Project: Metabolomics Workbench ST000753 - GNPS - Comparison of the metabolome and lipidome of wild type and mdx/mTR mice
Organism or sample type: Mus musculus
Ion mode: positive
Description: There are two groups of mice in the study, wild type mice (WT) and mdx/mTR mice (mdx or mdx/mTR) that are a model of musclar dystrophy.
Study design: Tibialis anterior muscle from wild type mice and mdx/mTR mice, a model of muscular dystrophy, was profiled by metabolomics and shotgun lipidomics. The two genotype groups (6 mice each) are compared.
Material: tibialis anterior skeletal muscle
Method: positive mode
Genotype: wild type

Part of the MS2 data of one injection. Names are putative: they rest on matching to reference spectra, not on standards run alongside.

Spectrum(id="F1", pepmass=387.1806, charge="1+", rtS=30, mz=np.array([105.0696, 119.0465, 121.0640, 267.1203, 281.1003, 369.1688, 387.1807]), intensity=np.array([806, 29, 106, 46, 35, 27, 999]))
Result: C22H27O6+; most likely C22H26O6 as [M+H]+. No structure assigned.
Structure candidates for C22H26O6 [M+H]+, most likely first: Cc1ccc(C2OC3COC(c4ccc(C)cc4)OC3C(C(O)CO)O2)cc1 (51%) | Cc1ccc(C2OCC(C3OC(c4ccc(C)cc4)OC3C(O)CO)O2)cc1 (5%) | Cc1ccc(C2OCC(C(O)C(O)C3COC(c4ccc(C)cc4)O3)O2)cc1 (4%) | other (40%)
Peaks: 105.0696 C8H9+ | 121.0640 C8H9O+ | 281.1003 C14H17O6+ | 387.1807 C22H27O6+ precursor

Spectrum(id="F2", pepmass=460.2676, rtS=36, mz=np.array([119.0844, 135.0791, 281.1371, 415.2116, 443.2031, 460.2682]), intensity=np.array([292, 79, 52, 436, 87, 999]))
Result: Not annotated.

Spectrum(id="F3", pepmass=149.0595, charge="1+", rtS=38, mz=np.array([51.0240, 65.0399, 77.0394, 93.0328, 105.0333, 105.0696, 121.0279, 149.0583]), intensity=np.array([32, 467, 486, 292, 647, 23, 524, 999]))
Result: Composition C9H9O2+; not identified further.
Peaks: 77.0394 C6H5+ (loss of C3H4O2) | 93.0328 C6H5O+ (loss of C3H4O) | 105.0333 C7H5O+ (loss of C2H4O) | 121.0279 C7H5O2+ (loss of C2H4) | 149.0583 C9H9O2+ precursor

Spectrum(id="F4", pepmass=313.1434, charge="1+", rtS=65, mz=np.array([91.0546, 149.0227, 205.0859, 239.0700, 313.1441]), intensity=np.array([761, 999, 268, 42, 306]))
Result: Composition C19H21O4+; not identified further. Likely class: Benzene and substituted derivatives.
Peaks: 91.0546 C7H7+ | 149.0227 C8H5O3+ | 205.0859 C12H13O3+ | 239.0700 C15H11O3+ (loss of C4H10O) | 313.1441 C19H21O4+ precursor

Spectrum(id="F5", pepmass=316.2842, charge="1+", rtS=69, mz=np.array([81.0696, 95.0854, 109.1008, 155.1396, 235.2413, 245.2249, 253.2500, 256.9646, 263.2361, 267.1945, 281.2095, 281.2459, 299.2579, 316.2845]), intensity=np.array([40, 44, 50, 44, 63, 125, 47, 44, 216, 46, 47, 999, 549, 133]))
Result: Composition C18H38NO3+; not identified further. Likely class: Fatty Acyls.
Peaks: 95.0854 C7H11+ | 109.1008 C8H13+ | 235.2413 C17H31+ (loss of CH7NO3) | 245.2249 C18H29+ (loss of H9NO3) | 263.2361 C18H31O+ (loss of 2 H2O + NH3) | 281.2459 C18H33O2+ (loss of H2O + NH3) | 299.2579 C18H35O3+ (loss of NH3) | 316.2845 C18H38NO3+ precursor

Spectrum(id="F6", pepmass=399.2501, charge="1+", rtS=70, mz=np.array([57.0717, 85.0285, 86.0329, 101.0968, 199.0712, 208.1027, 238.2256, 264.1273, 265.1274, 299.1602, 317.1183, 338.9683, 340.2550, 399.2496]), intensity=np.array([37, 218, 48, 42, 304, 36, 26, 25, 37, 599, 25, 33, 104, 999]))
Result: [M+H]+ of C18H39O7P: Tri(butoxyethyl)phosphate, CCCCOCCOP(=O)(OCCOCCCC)OCCOCCCC. Likely class: Organic phosphoric acids and derivatives.
Structure candidates for C18H39O7P [M+H]+, most likely first: Tri(butoxyethyl)phosphate, CCCCOCCOP(=O)(OCCOCCCC)OCCOCCCC (94%) | other (6%)
Peaks: 85.0285 C4H5O2+ | 101.0968 C6H13O+ (piece *CCOCCCC) | 299.1602 C12H28O6P+ (piece *OP(=O)(OCCOCCCC)OCCOCCCC) | 399.2496 C18H40O7P+ precursor

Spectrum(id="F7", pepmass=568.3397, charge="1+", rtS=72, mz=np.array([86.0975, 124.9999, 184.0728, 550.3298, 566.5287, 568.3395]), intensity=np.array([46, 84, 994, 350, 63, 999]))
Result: lysophosphatidylcholine; LPC 22:6; C30H50NO7P; [M+H]+. Double-bond position and branching are not determined.
Peaks: 124.9999 C2H6O4P+ | 184.0728 C5H15NO4P+ | 550.3298 C30H49NO6P+ (loss of H2O) | 568.3395 C30H51NO7P+ precursor

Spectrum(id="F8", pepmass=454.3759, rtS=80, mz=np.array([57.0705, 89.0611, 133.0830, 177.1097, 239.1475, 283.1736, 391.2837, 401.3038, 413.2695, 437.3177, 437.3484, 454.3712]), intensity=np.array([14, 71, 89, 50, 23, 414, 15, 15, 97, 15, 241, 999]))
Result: No confident match or formula.

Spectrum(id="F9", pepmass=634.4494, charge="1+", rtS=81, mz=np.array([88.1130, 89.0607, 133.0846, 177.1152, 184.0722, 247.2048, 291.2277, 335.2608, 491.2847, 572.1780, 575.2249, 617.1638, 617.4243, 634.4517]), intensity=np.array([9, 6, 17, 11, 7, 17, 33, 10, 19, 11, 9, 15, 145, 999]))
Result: [M+NH4]+ of C33H60O10: Nonoxynol-9, CCCCCCCCCc1ccc(OCCOCCOCCOCCOCCOCCOCCOCCOCCO)cc1, or an isomer much like it. Likely class: Phenol ethers.
Structure candidates for C33H60O10 [M+NH4]+, most likely first: Nonoxynol-9, CCCCCCCCCc1ccc(OCCOCCOCCOCCOCCOCCOCCOCCOCCO)cc1 (37%) | CCC(C)CCC(CC)c1ccc(OCCOCCOCCOCCOCCOCCOCCOCCOCCO)cc1 (7%) | CCC(C)CC(C)(CC)c1ccc(OCCOCCOCCOCCOCCOCCOCCOCCOCCO)cc1 (6%) | CCCCCCC(C)(C)c1ccc(OCCOCCOCCOCCOCCOCCOCCOCCOCCO)cc1 (4%) | other (46%)
Peaks: 247.2048 C17H27O+ | 491.2847 C24H43O10+ | 617.4243 C33H61O10+ (loss of NH3) | 634.4517 C33H64NO10+ precursor

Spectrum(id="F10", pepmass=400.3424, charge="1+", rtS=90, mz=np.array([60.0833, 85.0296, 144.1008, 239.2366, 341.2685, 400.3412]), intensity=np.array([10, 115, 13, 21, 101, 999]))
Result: CAR 16:0, C23H46NO4, [M]+ (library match). (acylcarnitine).
Peaks: 144.1008 C7H14NO2+ | 239.2366 C16H31O+ | 341.2685 C20H37O4+ (loss of C3H9N) | 400.3412 C23H46NO4+ precursor

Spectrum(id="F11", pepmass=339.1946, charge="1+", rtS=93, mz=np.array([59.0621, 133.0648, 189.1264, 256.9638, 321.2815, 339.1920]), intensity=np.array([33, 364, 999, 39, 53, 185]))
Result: Composition C22H27O3+; not identified further.
Peaks: 133.0648 C9H9O+ | 189.1264 C13H17O+ | 339.1920 C22H27O3+ precursor

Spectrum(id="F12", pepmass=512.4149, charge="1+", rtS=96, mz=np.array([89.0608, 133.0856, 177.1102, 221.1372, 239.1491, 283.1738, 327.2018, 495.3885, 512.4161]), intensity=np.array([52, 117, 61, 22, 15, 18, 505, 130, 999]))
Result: C26H58NO8+; most likely C26H54O8 as [M+NH4]+. No structure assigned. Likely class: Organooxygen compounds.
Structure candidates for C26H54O8 [M+NH4]+, most likely first: Dodecylheptaglycol, CCCCCCCCCCCCOCCOCCOCCOCCOCCOCCOCCO (18%) | CCCCCCCCCCC(C)OCCOCCOCCOCCOCCOCCOCCO (in silico) (7%) | CCCCCCCC(CCCC)OCCOCCOCCOCCOCCOCCOCCO (6%) | other (69%)
Peaks: 133.0856 C6H13O3+ | 221.1372 C10H21O5+ | 327.2018 C14H31O8+ | 495.3885 C26H55O8+ (loss of NH3) | 512.4161 C26H58NO8+ precursor

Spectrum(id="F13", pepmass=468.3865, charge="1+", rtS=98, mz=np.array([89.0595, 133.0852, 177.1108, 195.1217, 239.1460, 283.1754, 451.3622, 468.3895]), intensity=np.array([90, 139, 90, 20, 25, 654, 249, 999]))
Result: C24H54NO7+; most likely C24H50O7 as [M+NH4]+. No structure assigned.
Structure candidates for C24H50O7 [M+NH4]+, most likely first: Hexaethylene glycol monododecyl ether, CCCCCCCCCCCCOCCOCCOCCOCCOCCOCCO (45%) | CCCCCCCCCCC(C)OCCOCCOCCOCCOCCOCCO (in silico) (4%) | CCCCCCCC(CCCC)OCCOCCOCCOCCOCCOCCO (3%) | other (48%)
Peaks: 283.1754 C12H27O7+ | 451.3622 C24H51O7+ (loss of NH3) | 468.3895 C24H54NO7+ precursor

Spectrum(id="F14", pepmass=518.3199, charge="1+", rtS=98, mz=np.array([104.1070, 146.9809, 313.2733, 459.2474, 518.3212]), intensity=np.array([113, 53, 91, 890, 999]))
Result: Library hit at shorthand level: LPC 16:0 | C24H50NO7P | [M+Na]+.
Peaks: 104.1070 C5H14NO+ | 146.9809 C2H5NaO4P+ | 313.2733 C19H37O3+ | 459.2474 C21H41NaO7P+ (loss of C3H9N) | 518.3212 C24H50NNaO7P+ precursor

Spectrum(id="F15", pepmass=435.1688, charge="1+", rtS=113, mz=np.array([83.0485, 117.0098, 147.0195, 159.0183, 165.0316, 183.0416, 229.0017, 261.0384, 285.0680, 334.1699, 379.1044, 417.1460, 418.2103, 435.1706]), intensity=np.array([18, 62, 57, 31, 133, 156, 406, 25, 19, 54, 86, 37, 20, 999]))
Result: C19H33O7P2+; most likely C19H32O7P2 as [M+H]+. No structure assigned. Likely class: Benzene and substituted derivatives.
Structure candidates for C19H32O7P2 [M+H]+, most likely first: CC(C)(C)c1ccc(OP2OCC(CO)(COP(O)O)CO2)c(C(C)(C)C)c1 (in silico) (20%) | other (80%)
Peaks: 83.0485 C5H7O+ | 147.0195 C5H8O3P+ | 165.0316 C5H10O4P+ | 229.0017 C5H11O6P2+ | 285.0680 C16H14O3P+ | 334.1699 C19H27O3P+• | 379.1044 C15H25O7P2+ (loss of C4H8) | 435.1706 C19H33O7P2+ precursor

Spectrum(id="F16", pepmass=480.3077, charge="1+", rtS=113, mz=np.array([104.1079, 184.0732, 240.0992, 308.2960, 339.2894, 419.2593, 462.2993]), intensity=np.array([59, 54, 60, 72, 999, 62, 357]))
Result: Composition C23H47NO7P+; not identified further.
Peaks: 104.1079 C5H14NO+ | 184.0732 C5H15NO4P+ | 240.0992 C8H19NO5P+ | 308.2960 C20H38NO+ | 339.2894 C21H39O3+ | 462.2993 C23H45NO6P+ (loss of H2O)

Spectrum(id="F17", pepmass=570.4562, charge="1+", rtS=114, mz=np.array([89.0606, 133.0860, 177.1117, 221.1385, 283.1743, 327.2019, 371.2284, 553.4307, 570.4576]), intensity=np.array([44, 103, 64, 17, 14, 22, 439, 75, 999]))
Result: C29H64NO9+; most likely C29H60O9 as [M+NH4]+. No structure assigned. Likely class: Organooxygen compounds.
Structure candidates for C29H60O9 [M+NH4]+, most likely first: CCCCCCCCCCCC(C)OCCOCCOCCOCCOCCOCCOCCOCCO (23%) | CCCCCCCCCCCCCOCCOCCOCCOCCOCCOCCOCCOCCO (6%) | CCCCCCC(CCCCCC)OCCOCCOCCOCCOCCOCCOCCOCCO (in silico) (3%) | other (68%)
Peaks: 89.0606 C4H9O2+ | 133.0860 C6H13O3+ | 177.1117 C8H17O4+ | 327.2019 C14H31O8+ | 371.2284 C16H35O9+ | 553.4307 C29H61O9+ (loss of NH3) | 570.4576 C29H64NO9+ precursor

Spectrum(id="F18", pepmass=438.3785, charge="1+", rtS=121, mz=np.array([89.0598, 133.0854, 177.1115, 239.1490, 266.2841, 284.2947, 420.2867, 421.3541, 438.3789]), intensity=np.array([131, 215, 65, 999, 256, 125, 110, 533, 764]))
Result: C23H52NO6+; most likely C23H48O6 as [M+NH4]+. No structure assigned. Likely class: Organooxygen compounds.
Structure candidates for C23H48O6 [M+NH4]+, most likely first: 2-[2-[2-[2-(2-tridecoxyethoxy)ethoxy]ethoxy]ethoxy]ethanol, CCCCCCCCCCCCCOCCOCCOCCOCCOCCO (20%) | CCCCCCCCCCCC(C)OCCOCCOCCOCCOCCO (in silico) (8%) | CC(C)CC(C)CCCC(C)CCOCCOCCOCCOCCOCCO (3%) | other (69%)
Peaks: 239.1490 C10H23O6+ | 421.3541 C23H49O6+ (loss of NH3) | 438.3789 C23H52NO6+ precursor

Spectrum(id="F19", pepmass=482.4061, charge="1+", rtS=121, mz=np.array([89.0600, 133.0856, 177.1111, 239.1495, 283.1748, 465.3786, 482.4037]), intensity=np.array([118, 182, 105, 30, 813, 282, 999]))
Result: C25H56NO7+; most likely C25H52O7 as [M+NH4]+. No structure assigned.
Structure candidates for C25H52O7 [M+NH4]+, most likely first: CCCCCCCCCCCCCOCCOCCOCCOCCOCCOCCO (22%) | CCCCCCCCCCCC(C)OCCOCCOCCOCCOCCOCCO (in silico) (10%) | other (68%)
Peaks: 283.1748 C12H27O7+ | 465.3786 C25H53O7+ (loss of NH3) | 482.4037 C25H56NO7+ precursor

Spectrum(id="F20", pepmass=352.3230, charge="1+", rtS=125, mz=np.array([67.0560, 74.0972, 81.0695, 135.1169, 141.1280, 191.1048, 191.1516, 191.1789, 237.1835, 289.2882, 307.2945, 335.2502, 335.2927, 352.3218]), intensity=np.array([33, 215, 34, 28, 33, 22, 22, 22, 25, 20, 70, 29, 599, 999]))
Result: Composition C22H42NO2+; not identified further.
Peaks: 81.0695 C6H9+ | 135.1169 C10H15+ | 141.1280 C9H17O+ | 237.1835 C15H25O2+ | 335.2927 C22H39O2+ (loss of NH3) | 352.3218 C22H42NO2+ precursor

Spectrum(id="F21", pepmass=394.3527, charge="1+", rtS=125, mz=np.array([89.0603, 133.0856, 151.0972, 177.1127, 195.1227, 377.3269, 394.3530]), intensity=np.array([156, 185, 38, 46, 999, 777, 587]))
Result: C21H48NO5+; most likely C21H44O5 as [M+NH4]+. No structure assigned. Likely class: Organooxygen compounds.
Structure candidates for C21H44O5 [M+NH4]+, most likely first: 2-[2-[2-(2-tridecoxyethoxy)ethoxy]ethoxy]ethanol, CCCCCCCCCCCCCOCCOCCOCCOCCO (26%) | 2-[2-[2-[2-(11-methyldodecoxy)ethoxy]ethoxy]ethoxy]ethanol, CC(C)CCCCCCCCCCOCCOCCOCCOCCO (3%) | other (71%)
Peaks: 195.1227 C8H19O5+ | 377.3269 C21H45O5+ (loss of NH3) | 394.3530 C21H48NO5+ precursor

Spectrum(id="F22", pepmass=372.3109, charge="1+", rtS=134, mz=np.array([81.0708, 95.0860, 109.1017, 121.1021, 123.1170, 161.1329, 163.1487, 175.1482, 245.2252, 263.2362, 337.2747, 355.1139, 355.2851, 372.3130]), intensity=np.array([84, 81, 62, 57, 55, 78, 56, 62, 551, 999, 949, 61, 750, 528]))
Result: Composition C21H42NO4+; not identified further.
Peaks: 81.0708 C6H9+ | 95.0860 C7H11+ | 109.1017 C8H13+ | 121.1021 C9H13+ | 123.1170 C9H15+ | 161.1329 C12H17+ | 163.1487 C12H19+ | 175.1482 C13H19+ | 245.2252 C18H29+ | 263.2362 C18H31O+ | 337.2747 C21H37O3+ (loss of H2O + NH3) | 355.2851 C21H39O4+ (loss of NH3) | 372.3130 C21H42NO4+ precursor

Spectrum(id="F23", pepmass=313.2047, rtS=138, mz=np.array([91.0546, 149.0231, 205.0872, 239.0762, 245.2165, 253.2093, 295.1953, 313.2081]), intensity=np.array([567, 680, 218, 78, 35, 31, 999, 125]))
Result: Unknown.

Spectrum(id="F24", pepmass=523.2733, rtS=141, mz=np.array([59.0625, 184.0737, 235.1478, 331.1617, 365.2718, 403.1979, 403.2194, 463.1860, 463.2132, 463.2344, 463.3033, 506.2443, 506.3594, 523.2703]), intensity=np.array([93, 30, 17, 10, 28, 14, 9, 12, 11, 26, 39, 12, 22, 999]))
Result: Unassigned.

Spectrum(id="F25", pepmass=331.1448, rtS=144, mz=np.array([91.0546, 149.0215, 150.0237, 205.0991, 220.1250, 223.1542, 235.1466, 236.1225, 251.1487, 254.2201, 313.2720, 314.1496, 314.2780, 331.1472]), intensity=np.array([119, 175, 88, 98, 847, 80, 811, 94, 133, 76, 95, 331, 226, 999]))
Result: Not annotated.

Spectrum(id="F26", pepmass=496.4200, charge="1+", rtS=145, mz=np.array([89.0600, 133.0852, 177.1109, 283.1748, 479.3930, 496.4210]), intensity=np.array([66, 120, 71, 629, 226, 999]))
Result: C26H58NO7+; most likely C26H54O7 as [M+NH4]+. No structure assigned.
Structure candidates for C26H54O7 [M+NH4]+, most likely first: 3,6,9,12,15,18-Hexaoxadotriacontan-1-ol, CCCCCCCCCCCCCCOCCOCCOCCOCCOCCOCCO (30%) | CCCCCCCCCCCCC(C)OCCOCCOCCOCCOCCOCCO (in silico) (7%) | other (63%)
Peaks: 283.1748 C12H27O7+ | 479.3930 C26H55O7+ (loss of NH3) | 496.4210 C26H58NO7+ precursor

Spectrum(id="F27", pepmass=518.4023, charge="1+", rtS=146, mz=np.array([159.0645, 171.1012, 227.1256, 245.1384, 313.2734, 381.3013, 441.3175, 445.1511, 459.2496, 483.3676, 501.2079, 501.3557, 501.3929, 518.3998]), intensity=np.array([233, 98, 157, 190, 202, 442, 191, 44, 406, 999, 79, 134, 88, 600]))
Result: Composition C26H57NNaO7+; not identified further. Another ion of the same compound would help confirm this.
Peaks: 159.0645 C7H11O4+ | 171.1012 C9H15O3+ | 245.1384 C12H21O5+ | 381.3013 C23H41O4+ | 518.3998 C26H57NNaO7+ precursor

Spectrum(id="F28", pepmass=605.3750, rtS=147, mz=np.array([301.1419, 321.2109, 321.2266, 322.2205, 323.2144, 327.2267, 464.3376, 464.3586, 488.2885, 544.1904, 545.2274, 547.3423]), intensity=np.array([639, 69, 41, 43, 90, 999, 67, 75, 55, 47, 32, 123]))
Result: No annotation.

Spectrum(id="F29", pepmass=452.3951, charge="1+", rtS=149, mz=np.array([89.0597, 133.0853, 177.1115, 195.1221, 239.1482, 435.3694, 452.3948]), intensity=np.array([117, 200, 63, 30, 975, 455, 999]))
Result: C24H54NO6+; most likely C24H50O6 as [M+NH4]+. No structure assigned.
Structure candidates for C24H50O6 [M+NH4]+, most likely first: CCCCCCCCCCCCCCOCCOCCOCCOCCOCCO (43%) | CCCCCCCCCCCCC(C)OCCOCCOCCOCCOCCO (in silico) (5%) | other (52%)
Peaks: 239.1482 C10H23O6+ | 435.3694 C24H51O6+ (loss of NH3) | 452.3948 C24H54NO6+ precursor

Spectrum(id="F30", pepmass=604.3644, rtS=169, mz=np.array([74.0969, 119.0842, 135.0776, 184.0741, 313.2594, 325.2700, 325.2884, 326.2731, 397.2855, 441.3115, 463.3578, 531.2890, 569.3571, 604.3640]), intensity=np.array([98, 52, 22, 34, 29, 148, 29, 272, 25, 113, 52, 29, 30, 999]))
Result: No confident match or formula.

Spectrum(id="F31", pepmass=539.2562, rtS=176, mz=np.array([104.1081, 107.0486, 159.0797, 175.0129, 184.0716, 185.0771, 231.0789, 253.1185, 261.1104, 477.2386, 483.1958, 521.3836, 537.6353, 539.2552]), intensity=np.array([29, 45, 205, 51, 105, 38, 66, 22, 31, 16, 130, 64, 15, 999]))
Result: Unknown.

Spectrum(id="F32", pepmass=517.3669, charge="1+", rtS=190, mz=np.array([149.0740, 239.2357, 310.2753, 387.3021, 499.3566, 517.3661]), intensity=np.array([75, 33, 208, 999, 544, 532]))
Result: C27H53N2O5S+; most likely C27H52N2O5S as [M+H]+. No structure assigned.
Structure candidates for C27H52N2O5S [M+H]+, most likely first: CCCCCCCCCCCCCCCC(=O)SCCNC(=O)CCNC(=O)C(O)C(C)(C)CO (in silico) (17%) | other (83%)
Peaks: 149.0740 C5H13N2OS+ | 310.2753 C19H36NO2+ | 499.3566 C27H51N2O4S+ (loss of H2O) | 517.3661 C27H53N2O5S+ precursor

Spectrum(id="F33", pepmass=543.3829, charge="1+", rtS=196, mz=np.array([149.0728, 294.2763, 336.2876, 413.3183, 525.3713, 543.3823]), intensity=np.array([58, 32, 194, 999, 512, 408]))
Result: C29H55N2O5S+; most likely C29H54N2O5S as [M+H]+. No structure assigned. Likely class: Fatty Acyls.
Structure candidates for C29H54N2O5S [M+H]+, most likely first: CCCCCCCCC=CCCCCCCCC(=O)SCCNC(=O)CCNC(=O)C(O)C(C)(C)CO (in silico) (17%) | other (83%)
Peaks: 336.2876 C21H38NO2+ | 525.3713 C29H53N2O4S+ (loss of H2O) | 543.3823 C29H55N2O5S+ precursor
